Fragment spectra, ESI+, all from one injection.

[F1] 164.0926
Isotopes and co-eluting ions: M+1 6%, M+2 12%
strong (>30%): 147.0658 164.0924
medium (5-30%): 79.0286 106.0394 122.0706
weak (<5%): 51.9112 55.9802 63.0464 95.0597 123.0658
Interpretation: Composition C7H10N5+; not identified further. Retention 3.7 min. Energy setting: 35.
Peak assignments: 164.0924 = C7H10N5+ (precursor); 147.0658 = C7H7N4+ loss of NH3; 123.0658 = C5H7N4+ loss of C2H3N; 122.0706 = C6H8N3+ loss of CH2N2; 106.0394 = C5H4N3+ loss of C2H6N2; 79.0286 = C4H3N2+ loss of C3H7N3

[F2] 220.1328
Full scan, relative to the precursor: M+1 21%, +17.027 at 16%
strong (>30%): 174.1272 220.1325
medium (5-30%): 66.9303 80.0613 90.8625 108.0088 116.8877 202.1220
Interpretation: Likely formula C13H17NO2 ([M+H]+, ion C13H18NO2+). Retention 3.8 min. Energy setting: 35.
Candidates for C13H17NO2 [M+H]+, with the chance of each: 49% Pethidinic acid, CN1CCC(C(=O)O)(c2ccccc2)CC1; 51% not listed
Peak assignments: 220.1325 = C13H18NO2+ (precursor); 202.1220 = C13H16NO+ loss of H2O; 174.1272 = C12H16N+ loss of CH2O2

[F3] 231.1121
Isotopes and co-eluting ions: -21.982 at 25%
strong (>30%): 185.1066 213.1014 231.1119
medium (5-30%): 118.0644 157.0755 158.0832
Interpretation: Likely formula C13H14N2O2 ([M+H]+, ion C13H15N2O2+). Retention 3.8 min. Energy setting: 35.
Candidates for C13H14N2O2 [M+H]+, with the chance of each: 10% 4-(4-imidazol-1-ylphenyl)butanoic acid, O=C(O)CCCc1ccc(-n2ccnc2)cc1; 90% not listed
Peak assignments: 231.1119 = C13H15N2O2+ (precursor); 213.1014 = C13H13N2O+ loss of H2O; 185.1066 = C12H13N2+ loss of CH2O2; 158.0832 = C10H10N2+•; 157.0755 = C10H9N2+ loss of C3H6O2; 118.0644 = C8H8N+

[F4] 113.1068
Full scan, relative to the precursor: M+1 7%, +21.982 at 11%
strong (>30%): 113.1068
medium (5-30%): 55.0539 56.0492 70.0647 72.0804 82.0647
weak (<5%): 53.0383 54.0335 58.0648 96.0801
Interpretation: Composition C6H13N2+; not identified further. Retention 3.9 min. Energy setting: 35.
Peak assignments: 113.1068 = C6H13N2+ (precursor); 82.0647 = C5H8N+ loss of CH5N; 72.0804 = C4H10N+ loss of C2H3N; 70.0647 = C4H8N+ loss of C2H5N; 58.0648 = C3H8N+ loss of C3H5N; 56.0492 = C3H6N+ loss of C3H7N; 55.0539 = C4H7+ loss of C2H6N2; 54.0335 = C3H4N+ loss of C3H9N

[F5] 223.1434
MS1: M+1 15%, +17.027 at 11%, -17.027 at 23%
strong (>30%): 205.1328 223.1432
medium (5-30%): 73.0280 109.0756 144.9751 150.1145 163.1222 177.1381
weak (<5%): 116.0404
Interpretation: Composition C12H19N2O2+; not identified further. Retention 3.9 min. Energy setting: 35.
Peak assignments: 223.1432 = C12H19N2O2+ (precursor); 205.1328 = C12H17N2O+ loss of H2O; 177.1381 = C11H17N2+ loss of CH2O2; 163.1222 = C10H15N2+ loss of C2H4O2; 150.1145 = C9H14N2+•; 109.0756 = C6H9N2+; 73.0280 = C3H5O2+

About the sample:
Species: Homo sapiens
MS platform: Obitrap ID-X Tribrid
Sample: material: tibial bone; decomposition stage: Skeletonised; clinical group: deceased body donor; time: 219 days post-mortem; method: HILIC, positive ESI, metabolomics
Project: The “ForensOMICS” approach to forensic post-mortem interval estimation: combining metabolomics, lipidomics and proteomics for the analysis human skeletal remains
